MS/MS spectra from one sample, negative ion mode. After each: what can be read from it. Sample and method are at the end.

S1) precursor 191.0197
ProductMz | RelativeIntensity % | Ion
191.020 | 24 | C6H7O7- precursor
175.963 | 9 | 
131.973 | 31 | 
129.020 | 8 | C5H5O4- (loss of CH2O3)
111.009 | 100 | C5H3O3- (loss of CH4O4)
87.983 | 10 | 
87.009 | 42 | C3H3O3-
85.030 | 31 | C4H5O2-
59.014 | 12 | C2H3O2- acetate or sugar cross-ring ion
57.035 | 5 | C3H5O-
[M-H]-, C6H8O7, OC(=O)C(O)(CC(=O)O)CC(=O)O, Citric acid [level 2]. (Organic acids and derivatives / Carboxylic acids and derivatives). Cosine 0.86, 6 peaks. Eluted at 429 s. CE 30.

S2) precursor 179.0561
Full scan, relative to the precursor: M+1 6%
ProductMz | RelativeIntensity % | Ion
179.055 | 100 | C6H11O6- precursor
161.046 | 52 | C6H9O5- (loss of H2O)
87.009 | 41 | C3H3O3- (loss of C3H8O3)
78.959 | 19 | 
59.014 | 15 | C2H3O2-
The ion is C6H11O6-. (p = 1.00). Eluted at 493 s. CE 30.

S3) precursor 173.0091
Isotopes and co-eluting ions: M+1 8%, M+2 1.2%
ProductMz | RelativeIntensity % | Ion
173.009 | 6 | C6H5O6- precursor
154.998 | 9 | 
154.947 | 48 | 
129.019 | 3 | 
111.009 | 100 | C5H3O3- (loss of CH2O3)
85.029 | 19 | C4H5O2- (loss of C2O4)
83.014 | 5 | C4H3O2- (loss of C2H2O4)
76.970 | 4 | 
72.993 | 4 | 
67.019 | 9 | C4H3O-
C6H5O6-; most likely C6H6O6 as [M-H]-. No structure assigned. Likely class: Carboxylic acids and derivatives. (p = 0.95). Eluted at 401 s. CE 40.
Ranked candidates: 0.30 Aconitic acid, O=C(O)C=C(CC(=O)O)C(=O)O as [M-H]-; 0.06 Citric acid, O=C(O)CC(O)(CC(=O)O)C(=O)O as [M-H-H2O]-; 0.04 4-hydroxy-2,6-dioxooxane-4-carboxylic acid, O=C1CC(O)(C(=O)O)CC(=O)O1 as [M-H]- (in silico); 0.04 3,4-dihydroxyhexa-2,4-dienedioic acid, O=C(O)C=C(O)C(O)=CC(=O)O as [M-H]-; 0.04 5-oxooxolane-2,3-dicarboxylic acid, O=C1CC(C(=O)O)C(C(=O)O)O1 as [M-H]-; 0.52 other

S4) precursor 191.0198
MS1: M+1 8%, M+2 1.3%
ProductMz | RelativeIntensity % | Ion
191.020 | 28 | C6H7O7- precursor
173.009 | 7 | C6H5O6- (loss of H2O)
129.019 | 8 | C5H5O4- (loss of CH2O3)
111.009 | 100 | C5H3O3- (loss of CH4O4)
87.009 | 41 | C3H3O3-
85.030 | 28 | C4H5O2-
57.035 | 6 | C3H5O-
[M-H]-, C6H8O7, O=C(O)CC(O)(CC(=O)O)C(=O)O, Citric acid [level 2]. (Carboxylic acids and derivatives). Eluted at 402 s. CE 30.

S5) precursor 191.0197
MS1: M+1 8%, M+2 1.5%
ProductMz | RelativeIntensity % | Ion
191.020 | 24 | C6H7O7- precursor
175.963 | 6 | 
173.010 | 4 | C6H5O6- (loss of H2O)
131.973 | 19 | 
129.019 | 5 | C5H5O4- (loss of CH2O3)
111.009 | 100 | C5H3O3- (loss of CH4O4)
87.983 | 5 | 
87.009 | 44 | C3H3O3-
85.030 | 27 | C4H5O2-
59.014 | 5 | 
57.035 | 7 | C3H5O-
Putatively Citric acid (C6H8O7, [M-H]-): O=C(O)CC(O)(CC(=O)O)C(=O)O. (Carboxylic acids and derivatives). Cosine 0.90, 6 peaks. Eluted at 424 s. CE 30.

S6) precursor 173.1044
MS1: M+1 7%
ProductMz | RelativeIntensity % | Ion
173.105 | 11 | C6H13N4O2- precursor
156.079 | 4 | C6H10N3O2- (loss of NH3)
154.947 | 28 | 
131.083 | 100 | C5H11N2O2- (loss of CH2N2)
Best structure, with high confidence: Arginine, NC(N)=NCCCC(N)C(=O)O (C6H14N4O2, [M-H]-). Likely class: Carboxylic acids and derivatives. (p = 0.90). Eluted at 422 s. CE 40.
Ranked candidates for C6H14N4O2 [M-H]-: 0.90 Arginine, NC(N)=NCCCC(N)C(=O)O; 0.10 other

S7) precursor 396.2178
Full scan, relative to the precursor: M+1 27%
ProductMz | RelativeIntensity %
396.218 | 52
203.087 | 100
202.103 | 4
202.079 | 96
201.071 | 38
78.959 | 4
Formula C24H31NO4 ([M-H]-), rings plus double bonds: 10. No structure assigned. Eluted at 494 s. CE 40.

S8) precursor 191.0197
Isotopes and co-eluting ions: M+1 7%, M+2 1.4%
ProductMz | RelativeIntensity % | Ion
191.020 | 27 | C6H7O7- precursor
173.009 | 4 | C6H5O6- (loss of H2O)
131.973 | 6 | 
129.019 | 8 | C5H5O4- (loss of CH2O3)
111.009 | 100 | C5H3O3- (loss of CH4O4)
87.009 | 42 | C3H3O3-
85.030 | 28 | C4H5O2-
57.035 | 5 | C3H5O-
[M-H]-, C6H8O7, O=C(O)CC(O)(CC(=O)O)C(=O)O, Citric acid [level 2]. Class: Organic acids and derivatives > Carboxylic acids and derivatives. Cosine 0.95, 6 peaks. Eluted at 408 s. CE 30.

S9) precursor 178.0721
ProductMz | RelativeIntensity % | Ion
178.072 | 90 | C6H12NO5- precursor
160.062 | 49 | C6H10NO4- (loss of H2O)
150.838 | 38 | 
133.969 | 45 | 
89.978 | 44 | 
59.014 | 100 | C2H3O2-
The ion is C6H12NO5-. (p = 0.99). Eluted at 429 s. CE 30.

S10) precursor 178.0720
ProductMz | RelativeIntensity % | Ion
178.072 | 100 | C6H12NO5- precursor
160.062 | 68 | C6H10NO4- (loss of H2O)
59.014 | 91 | C2H3O2-
C6H12NO5-; most likely C6H13NO5 as [M-H]-. No structure assigned. (p = 0.91). Eluted at 412 s. CE 30.

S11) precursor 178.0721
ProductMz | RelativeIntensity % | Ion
178.072 | 53 | C6H12NO5- precursor
160.062 | 33 | C6H10NO4- (loss of H2O)
133.969 | 37 | 
133.115 | 25 | 
89.978 | 46 | 
59.014 | 100 | C2H3O2-
The ion is C6H12NO5-. (p = 1.00). Eluted at 462 s. CE 30.
Ranked candidates for C6H13NO5 [M-H]-: 0.16 Glucosamine, NC1C(O)OC(CO)C(O)C1O; 0.04 Kanosamine, NC(C(O)C=O)C(O)C(O)CO; 0.80 other

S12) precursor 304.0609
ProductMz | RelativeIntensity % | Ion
304.062 | 19 | C10H14N3O6S- precursor
203.087 | 80 | 
203.052 | 24 | 
202.079 | 100 | 
201.071 | 51 | 
185.040 | 13 | C7H9N2O2S-
175.019 | 23 | C5H7N2O3S-
169.062 | 55 | C7H9N2O3-
128.035 | 68 | C5H6NO3-
105.997 | 10 | C2H4NO2S-
100.004 | 53 | C3H2NO3-
97.041 | 17 | C4H5N2O-
82.030 | 16 | C4H4NO-
74.007 | 30 | C2H4NS-
C10H14N3O6S-; most likely C10H15N3O6S as [M-H]-. No structure assigned. Likely class: Carboxylic acids and derivatives. (p = 0.99). Eluted at 401 s. CE 40.
Ranked candidates for C10H15N3O6S [M-H]-: 0.18 NC(CCC(=O)NC(C=S)C(=O)NCC(=O)O)C(=O)O (in silico); 0.82 other

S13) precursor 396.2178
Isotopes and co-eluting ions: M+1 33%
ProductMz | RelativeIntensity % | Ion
396.219 | 43 | C24H30NO4- precursor
351.197 | 5 | C23H27O3- (loss of CH3NO)
203.087 | 90 | 
203.052 | 4 | 
202.079 | 100 | 
202.054 | 4 | 
201.072 | 45 | 
78.959 | 5 | 
Level 4: C24H31NO4 | [M-H]-. Eluted at 472 s. CE 40.

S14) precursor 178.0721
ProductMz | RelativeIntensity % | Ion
178.072 | 100 | C6H12NO5- precursor
160.062 | 55 | C6H10NO4- (loss of H2O)
108.051 | 19 | 
84.045 | 22 | C4H6NO- (loss of C2H6O4)
78.959 | 22 | 
59.049 | 18 | 
59.014 | 43 | C2H3O2-
56.051 | 29 | C3H6N-
The ion is C6H12NO5-. (p = 1.00). Eluted at 402 s. CE 30.
Ranked candidates for C6H13NO5 [M-H]-: 0.31 Tricine, O=C(O)CNC(CO)(CO)CO; 0.13 2-(2,3,4-trihydroxybutylamino)acetic acid, O=C(O)CNCC(O)C(O)CO; 0.03 O=C(O)C[N+]([O-])(CCO)CCO (in silico); 0.53 other

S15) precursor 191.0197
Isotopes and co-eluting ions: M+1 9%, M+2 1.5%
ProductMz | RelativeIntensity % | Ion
191.020 | 27 | C6H7O7- precursor
175.963 | 5 | 
173.009 | 3 | 
131.973 | 17 | 
129.020 | 6 | C5H5O4- (loss of CH2O3)
111.009 | 100 | C5H3O3- (loss of CH4O4)
87.983 | 7 | 
87.009 | 45 | C3H3O3-
85.030 | 27 | C4H5O2-
59.014 | 6 | C2H3O2- acetate or sugar cross-ring ion
57.035 | 6 | C3H5O-
[M-H]-, C6H8O7, O=C(O)CC(O)(CC(=O)O)C(=O)O, Citric acid [level 2]. Compound class: Organic acids and derivatives / Carboxylic acids and derivatives. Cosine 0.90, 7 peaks. Eluted at 418 s. CE 30.

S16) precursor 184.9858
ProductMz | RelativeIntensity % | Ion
140.965 | 68 | 
100.934 | 55 | 
98.954 | 36 | 
96.970 | 100 | H2O4P- (loss of C3H4O3)
78.959 | 97 | O3P-
C3H6O7P-; most likely C3H7O7P as [M-H]-. No structure assigned. (p = 1.00). Eluted at 403 s. CE 50.
Ranked candidates for C3H7O7P [M-H]-: 0.30 3-phosphoglyceric acid, O=C(O)C(O)COP(=O)(O)O; 0.20 2-phosphoglyceric acid, O=C(O)C(CO)OP(=O)(O)O; 0.07 phosphono 2,3-dihydroxypropanoate, O=C(OP(=O)(O)O)C(O)CO; 0.43 other

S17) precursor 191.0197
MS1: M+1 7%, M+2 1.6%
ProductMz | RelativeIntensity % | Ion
191.020 | 27 | C6H7O7- precursor
175.963 | 3 | 
173.009 | 4 | C6H5O6- (loss of H2O)
131.973 | 12 | 
129.019 | 7 | C5H5O4- (loss of CH2O3)
111.009 | 100 | C5H3O3- (loss of CH4O4)
87.983 | 5 | 
87.009 | 47 | C3H3O3-
85.030 | 30 | C4H5O2-
59.014 | 5 | 
57.035 | 7 | C3H5O-
Putatively Citric acid (C6H8O7, [M-H]-): O=C(O)CC(O)(CC(=O)O)C(=O)O. Class: Organic acids and derivatives > Carboxylic acids and derivatives. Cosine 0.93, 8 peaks. Eluted at 413 s. CE 30.

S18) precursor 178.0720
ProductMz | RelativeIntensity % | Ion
178.073 | 100 | C6H12NO5- precursor
160.062 | 32 | C6H10NO4- (loss of H2O)
89.979 | 34 | 
59.014 | 52 | C2H3O2-
56.050 | 20 | C3H6N-
The ion is C6H12NO5-. (p = 1.00). Eluted at 439 s. CE 30.

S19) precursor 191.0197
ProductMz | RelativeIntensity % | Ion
191.020 | 21 | C6H7O7- precursor
175.962 | 8 | 
173.009 | 4 | C6H5O6- (loss of H2O)
131.973 | 31 | 
129.020 | 6 | C5H5O4- (loss of CH2O3)
111.009 | 100 | C5H3O3- (loss of CH4O4)
87.983 | 9 | 
87.009 | 41 | C3H3O3-
85.030 | 24 | C4H5O2-
59.014 | 10 | 
57.035 | 7 | C3H5O-
[M-H]-, C6H8O7, O=C(O)CC(O)(CC(=O)O)C(=O)O, Citric acid [level 2]. Compound class: Organic acids and derivatives > Carboxylic acids and derivatives. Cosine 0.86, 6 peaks. Eluted at 440 s. CE 30.

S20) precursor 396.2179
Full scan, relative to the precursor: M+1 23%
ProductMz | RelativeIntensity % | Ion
396.217 | 49 | C24H30NO4- precursor
351.197 | 4 | C23H27O3- (loss of CH3NO)
211.794 | 3 | 
203.087 | 85 | 
203.052 | 3 | 
202.079 | 100 | 
201.071 | 34 | 
78.959 | 4 | 
Ion C24H30NO4-; neutral C24H31NO4, RDBE 10; structure open. Eluted at 482 s. CE 40.

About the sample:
MS platform: Thermo Orbitrap Exploris 120
Preparation in this study: Colon (25 mg) homogenised in cold 80% methanol, dried, reconstituted; HILIC ( Premier ZHILIC) on Orbitrap Exploris 120, negative ESI, m/z 70-1050, pooled QC runs.
Sample: run type: pooled QC; chromatography: HILIC; Premier ZHILIC column (2.1 × 100 mm, 1.7 μm); material: Colon
Project: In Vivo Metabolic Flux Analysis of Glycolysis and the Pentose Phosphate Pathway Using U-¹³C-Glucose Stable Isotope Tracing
